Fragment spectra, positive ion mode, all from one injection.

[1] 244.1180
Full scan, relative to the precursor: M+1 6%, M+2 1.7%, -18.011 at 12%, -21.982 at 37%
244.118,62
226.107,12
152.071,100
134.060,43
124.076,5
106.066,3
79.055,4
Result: Likely formula C11H17NO5 ([M+H]+, ion C11H18NO5+). Class: Pyridines and derivatives. (p = 0.96). It comes off at 5.6 min.
Annotated peaks: m/z 244.118 C11H18NO5+ (precursor); m/z 226.107 C11H16NO4+ (loss of H2O); m/z 152.071 C8H10NO2+ (loss of C3H8O3); m/z 134.060 C8H8NO+; m/z 124.076 C7H10NO+; m/z 79.055 C6H7+

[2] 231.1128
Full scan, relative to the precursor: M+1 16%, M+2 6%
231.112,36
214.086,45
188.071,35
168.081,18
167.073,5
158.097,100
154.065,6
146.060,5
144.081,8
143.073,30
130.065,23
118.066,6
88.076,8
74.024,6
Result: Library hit: Tetrahydroharman-3-carboxylic acid; C13H14N2O2; [M+H]+; c12ccccc1[nH]c1c2CC(C(=O)O)NC1C. Compound class: Alkaloids and derivatives > Harmala alkaloids. It comes off at 6.2 min.
Annotated peaks: m/z 231.112 C13H15N2O2+ (precursor); m/z 214.086 C13H12NO2+ (loss of NH3); m/z 188.071 C11H10NO2+ (loss of C2H5N); m/z 168.081 C12H10N+ (loss of CH5NO2); m/z 158.097 C11H12N+ (loss of C2H3NO2); m/z 154.065 C11H8N+ (loss of C2H7NO2); m/z 146.060 C9H8NO+ (loss of C4H7NO); m/z 144.081 C10H10N+ (loss of C3H5NO2); m/z 143.073 C10H9N+•; m/z 130.065 C9H8N+ indolylmethyl (quinolinium); m/z 118.066 C8H8N+; m/z 74.024 C2H4NO2+

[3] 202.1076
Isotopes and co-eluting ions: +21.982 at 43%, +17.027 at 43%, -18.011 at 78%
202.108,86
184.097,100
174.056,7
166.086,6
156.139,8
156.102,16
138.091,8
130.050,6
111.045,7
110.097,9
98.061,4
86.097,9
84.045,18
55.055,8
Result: The ion is C9H16NO4+. (p = 1.00). It comes off at 5.9 min.
Annotated peaks: m/z 202.108 C9H16NO4+ (precursor); m/z 184.097 C9H14NO3+ (loss of H2O); m/z 166.086 C9H12NO2+ (loss of 2 H2O); m/z 156.102 C8H14NO2+ (loss of CH2O2); m/z 138.091 C8H12NO+ (loss of CH2O2 + H2O); m/z 130.050 C5H8NO3+ (loss of C4H8O); m/z 111.045 C6H7O2+ (loss of C3H9NO2); m/z 110.097 C7H12N+ (loss of C2H4O4); m/z 98.061 C5H8NO+; m/z 86.097 C5H12N+; m/z 84.045 C4H6NO+; m/z 55.055 C4H7+

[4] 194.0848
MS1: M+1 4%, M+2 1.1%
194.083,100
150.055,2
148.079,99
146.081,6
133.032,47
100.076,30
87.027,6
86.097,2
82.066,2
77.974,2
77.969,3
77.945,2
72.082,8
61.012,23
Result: Unknown. It comes off at 6.7 min.

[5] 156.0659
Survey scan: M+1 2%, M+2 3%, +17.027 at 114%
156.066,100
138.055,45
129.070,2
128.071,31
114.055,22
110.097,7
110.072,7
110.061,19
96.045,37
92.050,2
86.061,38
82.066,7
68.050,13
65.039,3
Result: The ion is C7H10NO3+. (p = 1.00). It comes off at 6.7 min.
Structure candidates for C7H11NO4 [M+H-H2O]+, most likely first: 4-amino-5,6-dioxoheptanoic acid, CC(=O)C(=O)C(N)CCC(=O)O: 8%; CC(=O)C(=O)NCCCC(=O)O (in silico): 3%; none of these: 89%
Annotated peaks: m/z 156.066 C7H10NO3+ (precursor); m/z 138.055 C7H8NO2+ (loss of H2O); m/z 128.071 C6H10NO2+ (loss of CO); m/z 114.055 C5H8NO2+ (loss of C2H2O); m/z 110.061 C6H8NO+ (loss of CH2O2); m/z 96.045 C5H6NO+ (loss of C2H4O2); m/z 92.050 C6H6N+ (loss of CH2O2 + H2O); m/z 86.061 C4H8NO+ (loss of C3H2O2); m/z 82.066 C5H8N+ (loss of C2H2O3); m/z 68.050 C4H6N+ (loss of C3H4O3); m/z 65.039 C5H5+ (loss of C2H5NO3)

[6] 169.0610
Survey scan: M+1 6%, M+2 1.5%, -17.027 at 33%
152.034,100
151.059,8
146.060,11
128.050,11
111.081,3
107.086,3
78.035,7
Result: The ion is C7H9N2O3+. (p = 0.99). It comes off at 5.6 min.
Structure candidates for C7H8N2O3 [M+H]+, most likely first: 3-hydrazinyl-4-hydroxybenzoic acid, NNc1cc(C(=O)O)ccc1O: 16%; 5-hydrazinyl-2-hydroxybenzoic acid, NNc1ccc(O)c(C(=O)O)c1: 5%; NNc1c(O)cccc1C(=O)O (in silico): 4%; 3-hydrazinyl-2-hydroxybenzoic acid, NNc1cccc(C(=O)O)c1O: 4%; none of these: 71%
Annotated peaks: m/z 152.034 C7H6NO3+ (loss of NH3); m/z 78.035 C5H4N+ (loss of C2H5NO3)

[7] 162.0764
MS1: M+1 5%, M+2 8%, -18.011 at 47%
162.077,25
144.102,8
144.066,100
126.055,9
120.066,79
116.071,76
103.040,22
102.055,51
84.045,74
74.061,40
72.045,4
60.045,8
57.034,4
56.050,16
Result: Likely formula C6H11NO4 ([M+H]+, ion C6H12NO4+). (p = 0.92). It comes off at 6.8 min.
Annotated peaks: m/z 162.077 C6H12NO4+ (precursor); m/z 144.066 C6H10NO3+ (loss of H2O); m/z 126.055 C6H8NO2+ (loss of 2 H2O); m/z 120.066 C4H10NO3+ (loss of C2H2O); m/z 116.071 C5H10NO2+ (loss of CH2O2); m/z 103.040 C4H7O3+ (loss of C2H5NO); m/z 102.055 C4H8NO2+ (loss of C2H4O2); m/z 84.045 C4H6NO+ (loss of C2H6O3); m/z 74.061 C3H8NO+ (loss of C3H4O3); m/z 72.045 C3H6NO+ (loss of C3H6O3); m/z 60.045 C2H6NO+; m/z 56.050 C3H6N+

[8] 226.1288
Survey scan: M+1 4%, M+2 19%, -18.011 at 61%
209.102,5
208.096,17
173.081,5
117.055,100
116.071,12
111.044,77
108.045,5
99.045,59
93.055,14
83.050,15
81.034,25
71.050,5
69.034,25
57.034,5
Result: The ion is C8H20NO6+. (p = 0.98). It comes off at 6.4 min.
Annotated peaks: m/z 209.102 C8H17O6+ (loss of NH3); m/z 173.081 C8H13O4+ (loss of 2 H2O + NH3); m/z 117.055 C5H9O3+; m/z 111.044 C6H7O2+; m/z 99.045 C5H7O2+; m/z 93.055 C3H9O3+; m/z 83.050 C5H7O+; m/z 81.034 C5H5O+; m/z 71.050 C4H7O+; m/z 69.034 C4H5O+; m/z 57.034 C3H5O+

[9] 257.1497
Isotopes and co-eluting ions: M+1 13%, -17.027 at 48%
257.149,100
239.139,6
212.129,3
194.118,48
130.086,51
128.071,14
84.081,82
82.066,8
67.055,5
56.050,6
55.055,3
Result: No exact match. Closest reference: Furosine, NC(CCCCNCC(=O)c1ccco1)C(=O)O ([M+H]+ 255.1339), shifted by +2.0157 (+H2). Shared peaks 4, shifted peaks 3. So [M+H]+ of C12H20N2O4. The link is tentative. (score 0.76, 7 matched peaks). It comes off at 6.9 min.
Annotated peaks: m/z 257.149 C12H21N2O4+ (precursor); m/z 239.139 C12H19N2O3+ (loss of H2O); m/z 194.118 C11H16NO2+ (loss of CH5NO2); m/z 130.086 C6H12NO2+; m/z 128.071 C6H10NO2+; m/z 84.081 C5H10N+

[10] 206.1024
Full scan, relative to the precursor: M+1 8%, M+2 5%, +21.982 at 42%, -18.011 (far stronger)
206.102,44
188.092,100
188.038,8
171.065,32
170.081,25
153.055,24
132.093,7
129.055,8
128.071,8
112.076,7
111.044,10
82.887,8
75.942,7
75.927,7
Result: The ion is C8H16NO5+. (p = 0.96). It comes off at 6.2 min.
Annotated peaks: m/z 206.102 C8H16NO5+ (precursor); m/z 188.092 C8H14NO4+ (loss of H2O); m/z 171.065 C8H11O4+ (loss of H2O + NH3); m/z 170.081 C8H12NO3+ (loss of 2 H2O); m/z 153.055 C8H9O3+ (loss of 2 H2O + NH3); m/z 129.055 C6H9O3+ (loss of C2H7NO2); m/z 128.071 C6H10NO2+ (loss of C2H6O3); m/z 112.076 C6H10NO+ (loss of C2H6O4); m/z 111.044 C6H7O2+ (loss of C2H9NO3)

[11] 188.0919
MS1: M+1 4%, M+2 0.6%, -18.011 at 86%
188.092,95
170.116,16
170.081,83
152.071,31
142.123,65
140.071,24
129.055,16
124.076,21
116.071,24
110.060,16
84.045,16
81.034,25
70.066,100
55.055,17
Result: The ion is C8H14NO4+. (p = 1.00). It comes off at 6.6 min.
Annotated peaks: m/z 188.092 C8H14NO4+ (precursor); m/z 170.081 C8H12NO3+ (loss of H2O); m/z 152.071 C8H10NO2+ (loss of 2 H2O); m/z 140.071 C7H10NO2+ (loss of CH4O2); m/z 129.055 C6H9O3+ (loss of C2H5NO); m/z 124.076 C7H10NO+ (loss of CH2O2 + H2O); m/z 116.071 C5H10NO2+ (loss of C3H4O2); m/z 110.060 C6H8NO+ (loss of C2H6O3); m/z 84.045 C4H6NO+; m/z 81.034 C5H5O+; m/z 70.066 C4H8N+; m/z 55.055 C4H7+

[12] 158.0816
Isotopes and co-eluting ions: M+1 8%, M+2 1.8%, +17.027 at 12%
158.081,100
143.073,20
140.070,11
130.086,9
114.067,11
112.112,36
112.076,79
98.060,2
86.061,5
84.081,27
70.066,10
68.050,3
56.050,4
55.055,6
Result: The ion is C7H12NO3+. (p = 1.00). It comes off at 6.7 min.
Annotated peaks: m/z 158.081 C7H12NO3+ (precursor); m/z 140.070 C7H10NO2+ (loss of H2O); m/z 130.086 C6H12NO2+ (loss of CO); m/z 112.076 C6H10NO+ (loss of CH2O2); m/z 86.061 C4H8NO+ (loss of C3H4O2); m/z 84.081 C5H10N+ (loss of C2H2O3); m/z 70.066 C4H8N+ (loss of C3H4O3); m/z 56.050 C3H6N+; m/z 55.055 C4H7+

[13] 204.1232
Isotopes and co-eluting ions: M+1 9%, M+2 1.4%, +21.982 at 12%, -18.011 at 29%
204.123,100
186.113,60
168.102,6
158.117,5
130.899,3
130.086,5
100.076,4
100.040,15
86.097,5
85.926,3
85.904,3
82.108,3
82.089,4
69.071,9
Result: The ion is C9H18NO4+. (p = 0.99). It comes off at 5.6 min.
Annotated peaks: m/z 204.123 C9H18NO4+ (precursor); m/z 186.113 C9H16NO3+ (loss of H2O); m/z 168.102 C9H14NO2+ (loss of 2 H2O); m/z 158.117 C8H16NO2+ (loss of CH2O2); m/z 130.086 C6H12NO2+ (loss of C3H6O2); m/z 100.076 C5H10NO+; m/z 100.040 C4H6NO2+; m/z 86.097 C5H12N+; m/z 69.071 C5H9+

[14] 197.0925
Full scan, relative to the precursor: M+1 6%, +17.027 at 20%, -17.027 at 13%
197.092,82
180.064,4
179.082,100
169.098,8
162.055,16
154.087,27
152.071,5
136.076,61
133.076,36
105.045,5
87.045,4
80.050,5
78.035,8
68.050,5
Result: The ion is C9H13N2O3+. (p = 0.98). It comes off at 6.6 min.
Structure candidates for C9H12N2O3 [M+H]+, most likely first: 4-(1H-pyrrole-2-carbonylamino)butanoic acid, O=C(O)CCCNC(=O)c1ccc[nH]1: 18%; none of these: 82%
Annotated peaks: m/z 197.092 C9H13N2O3+ (precursor); m/z 179.082 C9H11N2O2+ (loss of H2O); m/z 169.098 C8H13N2O2+ (loss of CO); m/z 162.055 C9H8NO2+ (loss of H2O + NH3); m/z 154.087 C8H12NO2+ (loss of HNCO); m/z 152.071 C8H10NO2+ (loss of CH3NO); m/z 136.076 C8H10NO+ (loss of CH3NO2); m/z 133.076 C8H9N2+ (loss of CH2O2 + H2O); m/z 105.045 C6H5N2+ (loss of C3H8O3); m/z 87.045 C4H7O2+; m/z 80.050 C5H6N+; m/z 78.035 C5H4N+; m/z 68.050 C4H6N+

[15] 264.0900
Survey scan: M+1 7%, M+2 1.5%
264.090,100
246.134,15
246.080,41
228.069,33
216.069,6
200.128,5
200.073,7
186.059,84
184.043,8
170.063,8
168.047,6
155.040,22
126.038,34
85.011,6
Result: Likely formula C10H17NO5S ([M+H]+, ion C10H18NO5S+). Class: Azoles. (p = 0.97). It comes off at 5.7 min.
Annotated peaks: m/z 264.090 C10H18NO5S+ (precursor); m/z 246.080 C10H16NO4S+ (loss of H2O); m/z 228.069 C10H14NO3S+ (loss of 2 H2O); m/z 216.069 C9H14NO3S+ (loss of CH4O2); m/z 200.128 C10H18NO3+ (loss of O2S); m/z 200.073 C9H14NO2S+ (loss of CH2O2 + H2O); m/z 186.059 C8H12NO2S+ (loss of C2H6O3); m/z 184.043 C8H10NO2S+ (loss of C2H8O3); m/z 170.063 C8H12NOS+ (loss of C2H6O4); m/z 168.047 C8H10NOS+ (loss of C2H8O4); m/z 155.040 C7H9NOS+•; m/z 126.038 C6H8NS+; m/z 85.011 C4H5S+

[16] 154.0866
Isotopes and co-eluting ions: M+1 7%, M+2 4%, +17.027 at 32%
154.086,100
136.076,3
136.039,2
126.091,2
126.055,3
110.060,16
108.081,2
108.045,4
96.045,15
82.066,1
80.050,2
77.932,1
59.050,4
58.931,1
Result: The ion is C8H12NO2+. (p = 1.00). It comes off at 6.5 min.
Annotated peaks: m/z 154.086 C8H12NO2+ (precursor); m/z 136.076 C8H10NO+ (loss of H2O); m/z 126.091 C7H12NO+ (loss of CO); m/z 126.055 C6H8NO2+ (loss of C2H4); m/z 110.060 C6H8NO+ (loss of C2H4O); m/z 108.081 C7H10N+ (loss of CH2O2); m/z 108.045 C6H6NO+ (loss of C2H6O); m/z 96.045 C5H6NO+ (loss of C3H6O); m/z 82.066 C5H8N+ (loss of C3H4O2); m/z 80.050 C5H6N+ (loss of C3H6O2); m/z 59.050 C3H7O+ (loss of C5H5NO)

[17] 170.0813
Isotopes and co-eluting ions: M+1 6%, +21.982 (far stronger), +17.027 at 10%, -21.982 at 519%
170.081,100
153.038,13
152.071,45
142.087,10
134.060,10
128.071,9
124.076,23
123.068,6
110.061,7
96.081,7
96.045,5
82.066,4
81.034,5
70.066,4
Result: Likely formula C8H11NO3 ([M+H]+, ion C8H12NO3+). (p = 0.85). It comes off at 5.5 min.
Structure candidates for C8H11NO3 [M+H]+, most likely first: pyridoxine, Cc1ncc(CO)c(CO)c1O: 20%; 1-(2,3-dihydro-1,3-oxazol-2-yl)-4-hydroxypent-1-en-3-one, CC(O)C(=O)C=CC1NC=CO1: 5%; 1-(2-hydroxyethyl)-5-(hydroxymethyl)pyrrole-2-carbaldehyde, O=Cc1ccc(CO)n1CCO: 4%; none of these: 71%
Annotated peaks: m/z 170.081 C8H12NO3+ (precursor); m/z 152.071 C8H10NO2+ (loss of H2O); m/z 142.087 C7H12NO2+ (loss of CO); m/z 134.060 C8H8NO+ (loss of 2 H2O); m/z 128.071 C6H10NO2+ (loss of C2H2O); m/z 124.076 C7H10NO+ (loss of CH2O2); m/z 123.068 C7H9NO+•; m/z 110.061 C6H8NO+ (loss of C2H4O2); m/z 96.081 C6H10N+ (loss of C2H2O3); m/z 96.045 C5H6NO+ (loss of C3H6O2); m/z 82.066 C5H8N+ (loss of C3H4O3); m/z 81.034 C5H5O+ (loss of C3H7NO2); m/z 70.066 C4H8N+

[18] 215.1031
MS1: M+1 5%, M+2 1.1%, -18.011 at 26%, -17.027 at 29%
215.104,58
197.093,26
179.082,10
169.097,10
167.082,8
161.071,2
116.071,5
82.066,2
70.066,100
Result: Likely formula C9H14N2O4 ([M+H]+, ion C9H15N2O4+). (p = 0.85). It comes off at 6.5 min.
Annotated peaks: m/z 215.104 C9H15N2O4+ (precursor); m/z 197.093 C9H13N2O3+ (loss of H2O); m/z 179.082 C9H11N2O2+ (loss of 2 H2O); m/z 169.097 C8H13N2O2+ (loss of CH2O2); m/z 167.082 C8H11N2O2+ (loss of CH4O2); m/z 116.071 C5H10NO2+ (loss of C4H5NO2); m/z 70.066 C4H8N+

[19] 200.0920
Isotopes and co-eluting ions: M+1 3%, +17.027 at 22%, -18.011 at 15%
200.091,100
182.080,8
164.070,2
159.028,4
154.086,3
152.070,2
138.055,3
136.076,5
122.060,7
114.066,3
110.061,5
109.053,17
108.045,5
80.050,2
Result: Likely formula C9H13NO4 ([M+H]+, ion C9H14NO4+). (p = 0.93). It comes off at 7.2 min.
Annotated peaks: m/z 200.091 C9H14NO4+ (precursor); m/z 154.086 C8H12NO2+ (loss of CH2O2); m/z 152.070 C8H10NO2+ (loss of CH4O2); m/z 138.055 C7H8NO2+ (loss of C2H6O2); m/z 136.076 C8H10NO+ (loss of CH2O2 + H2O); m/z 122.060 C7H8NO+ (loss of C2H6O3); m/z 110.061 C6H8NO+ (loss of C3H6O3); m/z 109.053 C6H7NO+•; m/z 108.045 C6H6NO+ (loss of C3H8O3); m/z 80.050 C5H6N+

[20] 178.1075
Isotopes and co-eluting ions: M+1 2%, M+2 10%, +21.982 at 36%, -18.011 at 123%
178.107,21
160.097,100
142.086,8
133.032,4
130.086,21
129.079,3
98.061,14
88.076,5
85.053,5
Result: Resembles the [M+H]+ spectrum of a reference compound (OCCCNCC(O)CO, m/z 150.1125); the precursor differs by +CO. (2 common, 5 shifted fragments) Ion C7H16NO4+, neutral C7H15NO4. Treat the relationship as a lead only. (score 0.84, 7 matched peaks). It comes off at 5.5 min.
Annotated peaks: m/z 178.107 C7H16NO4+ (precursor); m/z 160.097 C7H14NO3+ (loss of H2O); m/z 142.086 C7H12NO2+ (loss of 2 H2O); m/z 130.086 C6H12NO2+ (loss of CH4O2); m/z 98.061 C5H8NO+ (loss of C2H8O3); m/z 88.076 C4H10NO+ (loss of C3H6O3)

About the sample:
Organism: Homo sapiens
Instrument: Thermo Q Exactive HF hybrid Orbitrap
Study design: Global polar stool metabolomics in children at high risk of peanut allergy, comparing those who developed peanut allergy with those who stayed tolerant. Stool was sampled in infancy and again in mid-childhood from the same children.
Run details: clinical group: not peanut allergic (tolerant); material: feces; allergic infant: Tolerant 8 yrs; chromatography: HILIC; SeQuant ZIC-pHILIC (150 x 2.1 mm,5um)
Data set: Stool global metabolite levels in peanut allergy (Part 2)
